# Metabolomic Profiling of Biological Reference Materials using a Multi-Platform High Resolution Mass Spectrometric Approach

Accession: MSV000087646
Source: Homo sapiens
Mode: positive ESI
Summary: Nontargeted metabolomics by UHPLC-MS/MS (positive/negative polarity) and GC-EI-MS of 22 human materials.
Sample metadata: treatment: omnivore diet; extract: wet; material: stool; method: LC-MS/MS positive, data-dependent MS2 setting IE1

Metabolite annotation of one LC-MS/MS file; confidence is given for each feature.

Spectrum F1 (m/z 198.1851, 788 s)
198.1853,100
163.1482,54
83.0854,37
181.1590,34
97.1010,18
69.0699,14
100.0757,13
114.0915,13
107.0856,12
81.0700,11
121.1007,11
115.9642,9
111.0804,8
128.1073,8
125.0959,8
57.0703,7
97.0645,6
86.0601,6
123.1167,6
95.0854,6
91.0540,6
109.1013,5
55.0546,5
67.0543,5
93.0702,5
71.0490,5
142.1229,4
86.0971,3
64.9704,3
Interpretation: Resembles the [M+H-H2O]+ spectrum of 12-Hydroxy lauric acid (O=C(O)CCCCCCCCCCCO, m/z 199.1693); the precursor differs by +HN -O. That gives C12H24NO+. Suggests O replaced by NH (such as acid to amide). The link is tentative.
Assigned peaks: 55.0546 C4H7+; 57.0703 C4H9+; 67.0543 C5H7+; 69.0699 C5H9+; 71.0490 C4H7O+; 81.0700 C6H9+; 83.0854 C6H11+; 93.0702 C7H9+; 95.0854 C7H11+; 97.0645 C6H9O+; 97.1010 C7H13+; 100.0757 C5H10NO+ (C7H14 lost); 107.0856 C8H11+ (C4H13NO lost); 109.1013 C8H13+ (C4H11NO lost); 111.0804 C7H11O+ (C5H13N lost); 114.0915 C6H12NO+ (C6H12 lost); 121.1007 C9H13+ (C3H11NO lost); 123.1167 C9H15+ (C3H9NO lost); 125.0959 C8H13O+ (C4H11N lost); 128.1073 C7H14NO+ (C5H10 lost); 142.1229 C8H16NO+ (C4H8 lost); 163.1482 C12H19+ (H2O + NH3 lost); 181.1590 C12H21O+ (NH3 lost); 198.1853 C12H24NO+ (precursor)

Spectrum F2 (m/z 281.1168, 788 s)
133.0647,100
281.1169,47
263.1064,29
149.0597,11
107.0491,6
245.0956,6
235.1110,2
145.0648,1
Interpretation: Composition C18H17O3+; not identified further. Class: Furanoid lignans. Confidence 0.98.
Assigned peaks: 107.0491 C7H7O+; 133.0647 C9H9O+; 149.0597 C9H9O2+; 245.0956 C18H13O+ (2 H2O lost); 263.1064 C18H15O2+ (H2O lost); 281.1169 C18H17O3+ (precursor)

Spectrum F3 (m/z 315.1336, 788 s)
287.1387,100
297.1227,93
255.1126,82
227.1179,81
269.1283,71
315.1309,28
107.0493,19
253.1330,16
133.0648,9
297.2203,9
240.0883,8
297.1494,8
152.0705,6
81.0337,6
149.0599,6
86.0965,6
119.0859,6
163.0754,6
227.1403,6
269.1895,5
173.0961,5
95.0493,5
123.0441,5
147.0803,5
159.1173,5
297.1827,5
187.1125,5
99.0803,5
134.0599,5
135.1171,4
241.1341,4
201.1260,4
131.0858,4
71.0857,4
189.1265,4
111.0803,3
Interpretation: Likely formula C17H18N2O4 ([M+H]+, ion C17H19N2O4+). Confidence 0.77.
Structure candidates for C17H18N2O4 [M+H]+, most likely first: C=CC1=C(C)C(=O)NC1=Cc1[nH]c(C=O)c(CCC(=O)O)c1C, p=13%; C=CC1=C(C)C(=Cc2[nH]c(C=O)c(CCC(=O)O)c2C)NC1=O, p=6%; something else, p=81%
Assigned peaks: 81.0337 C5H5O+; 86.0965 C5H12N+; 95.0493 C6H7O+; 99.0803 C6H11O+; 107.0493 C7H7O+; 119.0859 C9H11+; 123.0441 C7H7O2+; 133.0648 C9H9O+; 134.0599 C8H8NO+; 135.1171 C10H15+; 147.0803 C10H11O+; 149.0599 C9H9O2+; 152.0705 C8H10NO2+; 159.1173 C12H15+; 163.0754 C10H11O2+; 173.0961 C12H13O+; 187.1125 C13H15O+; 227.1179 C14H15N2O+ (C3H4O3 lost); 241.1341 C15H17N2O+ (C2H2O3 lost); 253.1330 C16H17N2O+ (CH2O3 lost); 255.1126 C15H15N2O2+ (C2H4O2 lost); 269.1283 C16H17N2O2+ (CH2O2 lost); 287.1387 C16H19N2O3+ (CO lost); 297.1227 C17H17N2O3+ (H2O lost); 315.1309 C17H19N2O4+ (precursor)

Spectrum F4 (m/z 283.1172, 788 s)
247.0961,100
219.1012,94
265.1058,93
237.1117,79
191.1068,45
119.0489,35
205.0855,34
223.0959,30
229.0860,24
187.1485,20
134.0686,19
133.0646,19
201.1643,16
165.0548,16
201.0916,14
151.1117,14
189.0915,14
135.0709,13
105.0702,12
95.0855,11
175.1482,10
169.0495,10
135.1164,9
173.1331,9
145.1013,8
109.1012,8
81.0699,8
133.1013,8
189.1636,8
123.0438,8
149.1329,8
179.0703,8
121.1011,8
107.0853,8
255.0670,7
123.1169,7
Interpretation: Likely formula C14H18O6 ([M+H]+, ion C14H19O6+). Confidence 0.90.
Assigned peaks: 81.0699 C6H9+; 95.0855 C7H11+; 105.0702 C8H9+; 107.0853 C8H11+; 109.1012 C8H13+; 119.0489 C8H7O+; 121.1011 C9H13+; 123.0438 C7H7O2+; 123.1169 C9H15+; 133.0646 C9H9O+; 133.1013 C10H13+; 135.1164 C10H15+; 145.1013 C11H13+; 149.1329 C11H17+; 151.1117 C10H15O+; 165.0548 C9H9O3+; 169.0495 C8H9O4+; 179.0703 C10H11O3+; 189.0915 C12H13O2+ (C2H6O4 lost); 191.1068 C12H15O2+ (C2H4O4 lost); 201.0916 C13H13O2+ (CH6O4 lost); 205.0855 C12H13O3+ (C2H6O3 lost); 219.1012 C13H15O3+ (CH2O2 + H2O lost); 223.0959 C12H15O4+ (C2H4O2 lost); 229.0860 C14H13O3+ (3 H2O lost); 237.1117 C13H17O4+ (CH2O2 lost); 247.0961 C14H15O4+ (2 H2O lost)

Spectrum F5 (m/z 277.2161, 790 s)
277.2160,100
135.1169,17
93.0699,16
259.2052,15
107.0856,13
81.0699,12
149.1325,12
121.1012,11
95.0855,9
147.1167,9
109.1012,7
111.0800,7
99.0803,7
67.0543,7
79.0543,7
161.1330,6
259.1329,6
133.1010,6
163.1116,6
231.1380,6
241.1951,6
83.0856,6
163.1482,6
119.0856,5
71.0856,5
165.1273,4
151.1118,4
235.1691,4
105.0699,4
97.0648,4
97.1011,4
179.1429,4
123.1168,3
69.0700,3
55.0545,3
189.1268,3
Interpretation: Composition C18H29O2+; not identified further. Confidence 1.00.
Assigned peaks: 55.0545 C4H7+; 67.0543 C5H7+; 69.0700 C5H9+; 71.0856 C5H11+; 79.0543 C6H7+; 81.0699 C6H9+; 83.0856 C6H11+; 93.0699 C7H9+; 95.0855 C7H11+; 97.0648 C6H9O+; 97.1011 C7H13+; 99.0803 C6H11O+; 105.0699 C8H9+; 107.0856 C8H11+; 109.1012 C8H13+; 111.0800 C7H11O+; 119.0856 C9H11+; 121.1012 C9H13+; 123.1168 C9H15+; 133.1010 C10H13+; 135.1169 C10H15+; 147.1167 C11H15+; 149.1325 C11H17+; 151.1118 C10H15O+; 161.1330 C12H17+; 163.1116 C11H15O+; 163.1482 C12H19+; 165.1273 C11H17O+; 179.1429 C12H19O+ (C6H10O lost); 189.1268 C13H17O+ (C5H12O lost); 235.1691 C15H23O2+ (C3H6 lost); 241.1951 C18H25+ (2 H2O lost); 259.2052 C18H27O+ (H2O lost); 277.2160 C18H29O2+ (precursor)

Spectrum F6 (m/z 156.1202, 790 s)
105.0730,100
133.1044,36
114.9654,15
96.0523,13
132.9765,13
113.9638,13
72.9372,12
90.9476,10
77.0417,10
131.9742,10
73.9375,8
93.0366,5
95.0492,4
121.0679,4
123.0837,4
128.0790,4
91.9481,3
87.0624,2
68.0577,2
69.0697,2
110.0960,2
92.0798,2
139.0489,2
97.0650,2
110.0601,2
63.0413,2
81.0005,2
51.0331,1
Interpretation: No annotation.

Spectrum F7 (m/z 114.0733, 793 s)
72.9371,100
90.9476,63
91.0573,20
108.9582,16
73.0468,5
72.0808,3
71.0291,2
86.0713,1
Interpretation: Unknown.

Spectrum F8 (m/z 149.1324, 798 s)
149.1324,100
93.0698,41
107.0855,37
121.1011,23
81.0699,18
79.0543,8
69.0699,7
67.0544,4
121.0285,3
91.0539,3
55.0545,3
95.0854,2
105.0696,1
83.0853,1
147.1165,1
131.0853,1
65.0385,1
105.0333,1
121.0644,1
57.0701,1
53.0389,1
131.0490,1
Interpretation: Composition C11H17+; not identified further. Confidence 1.00.
Assigned peaks: 55.0545 C4H7+ (C7H10 lost); 67.0544 C5H7+ (C6H10 lost); 69.0699 C5H9+ (C6H8 lost); 79.0543 C6H7+ (C5H10 lost); 81.0699 C6H9+ (C5H8 lost); 91.0539 C7H7+ (C4H10 lost); 93.0698 C7H9+ (C4H8 lost); 95.0854 C7H11+ (C4H6 lost); 107.0855 C8H11+ (C3H6 lost); 121.1011 C9H13+ (C2H4 lost); 149.1324 C11H17+ (precursor)

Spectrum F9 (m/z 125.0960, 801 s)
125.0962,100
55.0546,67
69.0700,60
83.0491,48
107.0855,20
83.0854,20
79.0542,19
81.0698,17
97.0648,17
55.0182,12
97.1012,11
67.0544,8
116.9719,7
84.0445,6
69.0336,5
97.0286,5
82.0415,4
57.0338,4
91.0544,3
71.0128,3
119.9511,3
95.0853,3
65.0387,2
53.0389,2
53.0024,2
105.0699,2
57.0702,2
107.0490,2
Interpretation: Likely formula C8H12O ([M+H]+, ion C8H13O+). Confidence 0.76.
Assigned peaks: 55.0182 C3H3O+ (C5H10 lost); 55.0546 C4H7+ (C4H6O lost); 57.0338 C3H5O+ (C5H8 lost); 67.0544 C5H7+ (C3H6O lost); 69.0336 C4H5O+ (C4H8 lost); 69.0700 C5H9+ (C3H4O lost); 79.0542 C6H7+ (C2H6O lost); 81.0698 C6H9+ (C2H4O lost); 83.0491 C5H7O+ (C3H6 lost); 83.0854 C6H11+ (C2H2O lost); 91.0544 C7H7+ (CH6O lost); 97.0648 C6H9O+ (C2H4 lost); 97.1012 C7H13+ (CO lost); 107.0855 C8H11+ (H2O lost); 125.0962 C8H13O+ (precursor)

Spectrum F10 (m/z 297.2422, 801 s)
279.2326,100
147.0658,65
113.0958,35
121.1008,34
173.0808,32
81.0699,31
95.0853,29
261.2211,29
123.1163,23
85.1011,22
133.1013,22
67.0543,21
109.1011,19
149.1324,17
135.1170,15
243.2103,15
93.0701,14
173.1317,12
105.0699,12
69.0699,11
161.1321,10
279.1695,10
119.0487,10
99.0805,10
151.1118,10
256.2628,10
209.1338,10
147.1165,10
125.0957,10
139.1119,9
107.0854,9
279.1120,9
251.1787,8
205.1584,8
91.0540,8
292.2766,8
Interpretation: Composition C18H33O3+; not identified further. Confidence 1.00.
Assigned peaks: 67.0543 C5H7+; 69.0699 C5H9+; 81.0699 C6H9+; 85.1011 C6H13+; 91.0540 C7H7+; 93.0701 C7H9+; 95.0853 C7H11+; 99.0805 C6H11O+; 105.0699 C8H9+; 107.0854 C8H11+; 109.1011 C8H13+; 113.0958 C7H13O+; 119.0487 C8H7O+; 121.1008 C9H13+; 123.1163 C9H15+; 125.0957 C8H13O+; 133.1013 C10H13+; 135.1170 C10H15+; 139.1119 C9H15O+; 147.1165 C11H15+; 149.1324 C11H17+; 151.1118 C10H15O+; 161.1321 C12H17+; 243.2103 C18H27+ (3 H2O lost); 261.2211 C18H29O+ (2 H2O lost); 279.2326 C18H31O2+ (H2O lost)

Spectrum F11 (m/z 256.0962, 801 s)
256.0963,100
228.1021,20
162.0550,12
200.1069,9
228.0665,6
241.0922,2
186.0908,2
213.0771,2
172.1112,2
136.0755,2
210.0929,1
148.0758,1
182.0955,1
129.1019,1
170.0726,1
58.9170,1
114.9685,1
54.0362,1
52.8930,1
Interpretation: Composition C15H14NO3+; not identified further. Confidence 0.99.
Assigned peaks: 136.0755 C8H10NO+; 148.0758 C9H10NO+; 162.0550 C9H8NO2+ (C6H6O lost); 172.1112 C12H14N+ (C3O3 lost); 182.0955 C13H12N+ (C2H2O3 lost); 186.0908 C12H12NO+ (C3H2O2 lost); 200.1069 C13H14NO+ (C2O2 lost); 228.1021 C14H14NO2+ (CO lost); 256.0963 C15H14NO3+ (precursor)

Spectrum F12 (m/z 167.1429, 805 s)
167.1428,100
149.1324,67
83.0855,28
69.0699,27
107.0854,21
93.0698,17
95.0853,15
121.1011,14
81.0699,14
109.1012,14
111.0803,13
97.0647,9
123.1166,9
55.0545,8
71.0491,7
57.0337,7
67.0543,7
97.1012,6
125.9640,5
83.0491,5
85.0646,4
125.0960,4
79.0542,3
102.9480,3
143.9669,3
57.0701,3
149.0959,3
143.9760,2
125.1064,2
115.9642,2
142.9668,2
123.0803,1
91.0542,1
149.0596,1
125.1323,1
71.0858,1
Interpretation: Composition C11H19O+; not identified further. Confidence 1.00.
Assigned peaks: 55.0545 C4H7+; 57.0337 C3H5O+; 57.0701 C4H9+; 67.0543 C5H7+; 69.0699 C5H9+ (C6H10O lost); 71.0491 C4H7O+ (C7H12 lost); 79.0542 C6H7+ (C5H12O lost); 81.0699 C6H9+ (C5H10O lost); 83.0491 C5H7O+ (C6H12 lost); 83.0855 C6H11+ (C5H8O lost); 85.0646 C5H9O+ (C6H10 lost); 93.0698 C7H9+ (C4H10O lost); 95.0853 C7H11+ (C4H8O lost); 97.0647 C6H9O+ (C5H10 lost); 97.1012 C7H13+ (C4H6O lost); 107.0854 C8H11+ (C3H8O lost); 109.1012 C8H13+ (C3H6O lost); 111.0803 C7H11O+ (C4H8 lost); 121.1011 C9H13+ (C2H6O lost); 123.1166 C9H15+ (C2H4O lost); 125.0960 C8H13O+ (C3H6 lost); 149.1324 C11H17+ (H2O lost); 167.1428 C11H19O+ (precursor)
